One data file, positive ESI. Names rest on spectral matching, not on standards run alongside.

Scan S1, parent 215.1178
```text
215.118 <100> = precursor
139.087 <28> = C7H11N2O+ (C6H4 lost)
80.948 <16>
97.065 <8> = C6H9O+
72.081 <8> = C4H10N+
100.112 <7>
121.076 <5> = C7H9N2+ (C6H6O lost)
80.050 <4> = C5H6N+
121.101 <4> = C9H13+ (C4H2N2O lost)
116.071 <4>
99.044 <4>
181.122 <3>
129.070 <3> = C10H9+ (C3H6N2O lost)
141.091 <3>
71.049 <3> = C4H7O+
132.103 <2>
63.000 <2>
```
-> Likely formula C13H14N2O ([M+H]+, ion C13H15N2O+). RT 187 s.

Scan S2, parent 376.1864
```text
120.081 <100> = C8H10N+
211.108 <48> = C10H15N2O3+
166.086 <47> = C9H12NO2+
141.102 <41> = C7H13N2O+
86.097 <18> = C5H12N+
91.890 <9>
245.092 <7> = C13H13N2O3+
121.084 <6>
85.040 <6> = C3H5N2O+
169.097 <4> = C8H13N2O2+
203.082 <4>
113.108 <3>
130.066 <3>
```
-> Likely formula C19H25N3O5 ([M+H]+, ion C19H26N3O5+). Class: Carboxylic acids and derivatives. RT 188 s.
Ranked candidates for C19H25N3O5 [M+H]+: CC(C)CC1NC(=O)C(CC(=O)NC(Cc2ccccc2)C(=O)O)NC1=O (in silico), p=22% | not listed, p=78%

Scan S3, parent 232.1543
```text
72.081 <100> = C4H10N+
186.149 <35> = C10H20NO2+ (CH2O2 lost)
118.086 <29> = C5H12NO2+
86.097 <12> = C5H12N+
164.931 <9>
97.065 <8> = C6H9O+
188.144 <6>
215.129 <5> = C11H19O4+ (NH3 lost)
73.084 <5>
187.153 <5>
96.922 <5>
168.069 <5>
208.956 <4>
223.826 <4>
69.034 <4> = C4H5O+
133.102 <4> = C10H13+ (CH9NO4 lost)
55.055 <4>
52.046 <3>
```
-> Ion formula C11H22NO4+; adduct and structure open. Class: Carboxylic acids and derivatives. RT 196 s.

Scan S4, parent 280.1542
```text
136.076 <100> = C8H10NO+ tyrosine immonium
182.082 <83> = C9H12NO3+ (C6H10O lost)
165.055 <53> = C9H9O3+ (*C(Cc1ccc(O)cc1)C(=O)O)
81.070 <23>
137.079 <9>
183.085 <9>
147.044 <7> = C9H7O2+
119.049 <7> = C8H7O+
123.044 <6> = C7H7O2+
166.058 <5>
71.086 <3> = C5H11+ (*CCCCC)
234.149 <3> = C14H20NO2+ (CH2O2 lost)
```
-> [M+H]+ of C15H21NO4; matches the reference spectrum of CCCCCC(=O)NC(Cc1ccc(O)cc1)C(=O)O. RT 197 s.

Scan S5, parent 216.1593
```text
72.081 <100> = C4H10N+
118.086 <67> = C5H12NO2+ (C6H10O lost)
81.070 <41> = C6H9+
80.948 <9>
71.086 <7> = C5H11+
99.080 <6> = C6H11O+
170.154 <5> = C10H20NO+ (CH2O2 lost)
73.084 <4>
119.090 <4>
```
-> Likely formula C11H21NO3 ([M+H]+, ion C11H22NO3+). Class: Carboxylic acids and derivatives. RT 210 s.

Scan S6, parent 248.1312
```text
150.058 <100> = C5H12NO2S+ (*NC(CCSC)C(=O)O)
104.053 <64> = C4H10NS+
133.032 <40> = C5H9O2S+ (*C(CCSC)C(=O)O)
81.070 <39> = C6H9+
56.050 <22> = C3H6N+
200.129 <20> = C10H18NO3+ (CH4S lost)
124.087 <8>
71.086 <6> = C5H11+ (*CCCCC)
151.062 <5>
99.081 <5> = C6H11O+ (*C(=O)CCCCC)
102.055 <4> = C4H8NO2+
202.126 <3> = C10H20NOS+ (CH2O2 lost)
```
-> Putatively Met-C6:0 (C11H21NO3S, [M+H]+): C(C)CCCC(=O)NC(CCSC)C(=O)O. RT 211 s.

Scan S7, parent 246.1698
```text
86.096 <100> = C5H12N+
132.102 <29> = C6H14NO2+
200.165 <21> = C11H22NO2+ (CH2O2 lost)
124.087 <18>
202.123 <16>
160.112 <9> = C11H14N+ (CH10O4 lost)
120.081 <6> = C8H10N+
206.118 <5>
87.100 <5>
```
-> Ion formula C12H24NO4+; adduct and structure open. Class: Carboxylic acids and derivatives. RT 216 s.

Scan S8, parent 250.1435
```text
72.081 <100> = C4H10N+
118.086 <65> = C5H12NO2+
105.070 <59> = C8H9+
120.081 <37> = C8H10N+
166.086 <27> = C9H12NO2+ (C5H8O lost)
204.139 <16> = C13H18NO+ (CH2O2 lost)
80.948 <11>
99.879 <7>
64.992 <6>
127.859 <6>
```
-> Ion formula C14H20NO3+; adduct and structure open. RT 218 s.

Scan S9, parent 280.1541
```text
120.081 <100> = C8H10N+
166.086 <37> = C9H12NO2+
234.149 <11> = C14H20NO2+ (CH2O2 lost)
121.084 <9>
82.945 <7>
90.977 <4>
167.090 <4>
```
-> Ion formula C15H22NO4+; adduct and structure open. Class: Carboxylic acids and derivatives. RT 224 s.

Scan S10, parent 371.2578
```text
353.247 <100> = C24H33O2+ (H2O lost)
335.237 <63> = C24H31O+ (2 H2O lost)
371.258 <57> = precursor
354.250 <27>
317.226 <20> = C24H29+ (3 H2O lost)
211.149 <14> = C16H19+
336.241 <14>
157.101 <14> = C12H13+
227.143 <13> = C16H19O+
197.133 <13> = C15H17+
209.133 <11> = C16H17+
119.086 <11> = C9H11+
95.086 <10> = C7H11+
225.164 <10> = C17H21+
133.101 <9> = C10H13+
93.070 <9> = C7H9+
223.148 <8> = C17H19+
159.117 <8> = C12H15+
245.154 <8> = C16H21O2+
311.201 <7> = C21H27O2+ (C3H8O lost)
131.086 <7> = C10H11+
81.070 <6> = C6H9+
111.081 <6> = C7H11O+
135.117 <6> = C10H15+
213.164 <6> = C16H21+
318.229 <6>
143.086 <6> = C11H11+
107.086 <6> = C8H11+
185.133 <6> = C14H17+
91.889 <5>
109.101 <5> = C8H13+
241.158 <5> = C17H21O+
257.154 <5> = C17H21O2+
105.070 <5> = C8H9+
145.102 <5> = C11H13+
199.149 <5> = C15H19+
```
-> Ion formula C24H35O3+; adduct and structure open. Class: Steroids and steroid derivatives. RT 241 s.

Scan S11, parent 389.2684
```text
353.247 <100> = C24H33O2+ (2 H2O lost)
149.023 <91> = C8H5O3+
335.237 <82> = C24H31O+ (3 H2O lost)
371.258 <47> = C24H35O3+ (H2O lost)
317.226 <31> = C24H29+ (H8O4 lost)
354.251 <28>
271.169 <28> = C18H23O2+
245.154 <25> = C16H21O2+
336.240 <24>
227.143 <22> = C16H19O+
235.148 <22>
253.159 <20>
95.086 <19> = C7H11+
209.133 <18> = C16H17+
157.101 <17> = C12H13+
71.086 <16> = C5H11+
197.133 <13> = C15H17+
143.086 <13> = C11H11+
318.230 <13>
225.164 <12> = C17H21+
211.148 <12> = C16H19+
145.102 <12> = C11H13+
199.149 <11> = C15H19+
133.101 <11> = C10H13+
159.117 <11> = C12H15+
81.070 <10> = C6H9+
185.133 <10> = C14H17+
372.262 <10>
123.081 <10> = C8H11O+
183.117 <10> = C14H15+
311.200 <9> = C21H27O2+ (C3H10O2 lost)
57.070 <9> = C4H9+
171.117 <9> = C13H15+
93.070 <9> = C7H9+
389.268 <9> = precursor
109.101 <8> = C8H13+
```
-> Ion formula C24H37O4+; adduct and structure open. Class: Steroids and steroid derivatives. RT 241 s.

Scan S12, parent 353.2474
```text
353.248 <100> = precursor
271.169 <79> = C18H23O2+ (C6H10 lost)
253.159 <71> = C18H21O+
235.148 <63> = C18H19+
335.237 <54> = C24H31O+ (H2O lost)
317.227 <38> = C24H29+ (2 H2O lost)
297.185 <31> = C20H25O2+ (C4H8 lost)
143.086 <27> = C11H11+
245.154 <27> = C16H21O2+
209.133 <22> = C16H17+
225.164 <22> = C17H21+
157.101 <19> = C12H13+
145.101 <18> = C11H13+
95.086 <18> = C7H11+
285.185 <18> = C19H25O2+ (C5H8 lost)
336.240 <18>
254.162 <17>
236.151 <15>
83.086 <14> = C6H11+
272.172 <14>
227.143 <13> = C16H19O+
169.102 <13> = C13H13+
199.148 <12> = C15H19+
183.117 <11> = C14H15+
261.163 <11>
318.230 <9>
249.164 <9> = C19H21+
101.060 <9> = C5H9O2+
85.065 <9> = C5H9O+
123.081 <8> = C8H11O+
298.188 <8>
223.148 <8> = C17H19+
311.201 <7> = C21H27O2+ (C3H6 lost)
171.117 <7> = C13H15+
193.102 <7> = C15H13+
283.169 <7> = C19H23O2+ (C5H10 lost)
```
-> Ion formula C24H33O2+; adduct and structure open. May be an in-source fragment of S10. RT 241 s.

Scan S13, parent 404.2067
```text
105.070 <100> = C8H9+
121.065 <45> = C8H9O+
69.034 <16> = C4H5O+
106.073 <11>
91.889 <6>
93.070 <6> = C7H9+
129.055 <4> = C6H9O3+
85.029 <4> = C4H5O2+
248.970 <4>
83.049 <4>
64.901 <3>
313.219 <3>
215.266 <3>
68.939 <3>
158.962 <3>
```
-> Likely formula C22H26O6 ([M+NH4]+, ion C22H30NO6+). RT 265 s.
Ranked candidates for C22H26O6 [M+NH4]+: Cc1ccc(C2OC3COC(c4ccc(C)cc4)OC3C(C(O)CO)O2)cc1, p=47% | Cc1ccc(C2OCC(C(O)C(O)C3COC(c4ccc(C)cc4)O3)O2)cc1, p=9% | Cc1ccccc1C1OC2COC(c3ccccc3C)OC2C(C(O)CO)O1, p=4% | Cc1ccc(C2OCC(C3OC(c4ccc(C)cc4)OC3C(O)CO)O2)cc1, p=3% | not listed, p=37%

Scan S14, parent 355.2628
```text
355.263 <100> = precursor
337.253 <27> = C24H33O+ (H2O lost)
90.977 <19>
81.070 <14> = C6H9+
199.148 <14> = C15H19+
220.935 <12>
109.101 <10> = C8H13+
173.133 <9> = C13H17+
119.086 <9> = C9H11+
147.117 <9> = C11H15+
107.085 <8> = C8H11+
298.127 <8>
161.133 <8> = C12H17+
165.127 <8> = C11H17O+
309.359 <7>
205.099 <7>
154.808 <7>
185.134 <7>
203.144 <7> = C14H19O+
67.054 <7> = C5H7+
54.033 <6>
62.004 <5>
```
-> Ion formula C24H35O2+; adduct and structure open. Possibly formed in the source. RT 276 s.

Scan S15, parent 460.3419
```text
119.086 <100> = C9H11+
104.071 <68> = C4H10NO2+
58.066 <32> = C3H8N+
135.081 <30> = C9H11O+
442.332 <25> = C28H44NO3+ (H2O lost)
107.086 <19> = C8H11+
339.268 <17> = C24H35O+
321.258 <15>
201.164 <13> = C15H21+
91.889 <12>
161.132 <12> = C12H17+
186.113 <11> = C9H16NO3+
97.065 <9> = C6H9O+
140.107 <8> = C8H14NO+
420.133 <8>
175.149 <8> = C13H19+
280.191 <8> = C16H26NO3+
86.892 <8>
160.201 <8>
121.101 <7> = C9H13+
133.102 <7> = C10H13+
130.902 <7>
66.945 <6>
```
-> Ion formula C28H46NO4+; adduct and structure open. Class: Steroids and steroid derivatives. RT 277 s.

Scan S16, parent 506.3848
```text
132.102 <100> = C6H14NO2+
86.097 <85> = C5H12N+
470.362 <21> = C30H48NO3+ (2 H2O lost)
339.268 <14>
91.890 <14>
321.258 <12>
175.148 <12> = C13H19+
438.268 <10>
161.133 <9> = C12H17+
133.106 <9>
201.165 <8> = C15H21+
471.366 <8>
214.145 <7> = C11H20NO3+
149.133 <7> = C11H17+
147.117 <6> = C11H15+
185.132 <6> = C14H17+
163.111 <6> = C11H15O+
94.096 <6>
295.204 <6>
373.847 <6>
430.114 <5>
109.102 <5> = C8H13+
213.164 <5> = C16H21+
363.707 <5>
368.269 <5>
122.953 <5>
130.855 <4>
```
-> Likely formula C30H51NO5 ([M+H]+, ion C30H52NO5+). RT 299 s.

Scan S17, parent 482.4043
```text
89.060 <100>
133.086 <59>
283.175 <38> = C12H27O7+
177.112 <10>
90.977 <8>
90.063 <7>
87.044 <5> = C4H7O2+
```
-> Likely formula C25H52O7 ([M+NH4]+, ion C25H56NO7+). RT 373 s.
Ranked candidates for C25H52O7 [M+NH4]+: CCCCCCCCCCCCCOCCOCCOCCOCCOCCOCCO, p=28% | CCCCCCCCCCCC(C)OCCOCCOCCOCCOCCOCCO (in silico), p=6% | not listed, p=66%

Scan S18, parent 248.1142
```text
161.082 <100> = C8H9N4+ (C3H5NO2 lost)
179.093 <62> = C8H11N4O+ (C3H3NO lost)
137.083 <51> = C6H9N4+
220.119 <26> = C10H14N5O+ (CO lost)
162.086 <10>
207.088 <9> = C9H11N4O2+ (C2H3N lost)
124.087 <8> = C6H10N3+
202.109 <7> = C10H12N5+ (CH2O2 lost)
95.060 <7> = C5H7N2+
165.077 <7> = C7H9N4O+ (C4H5NO lost)
205.120 <5>
122.072 <4> = C6H8N3+
180.097 <3>
136.087 <3>
223.235 <3>
```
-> Tentative composition C11H14N5O2+. RT 476 s.

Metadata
Species: Clostridium histolytica
Instrument: Q Exactive
Preparation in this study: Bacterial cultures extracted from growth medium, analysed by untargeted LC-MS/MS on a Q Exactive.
Material: bacterial culture
Time: 72 h
Strain: G900142225 | Hathewaya histolytica AO25
Treatment: bile acids added
Title: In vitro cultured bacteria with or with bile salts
Tags: Bile acids, Mono-culture
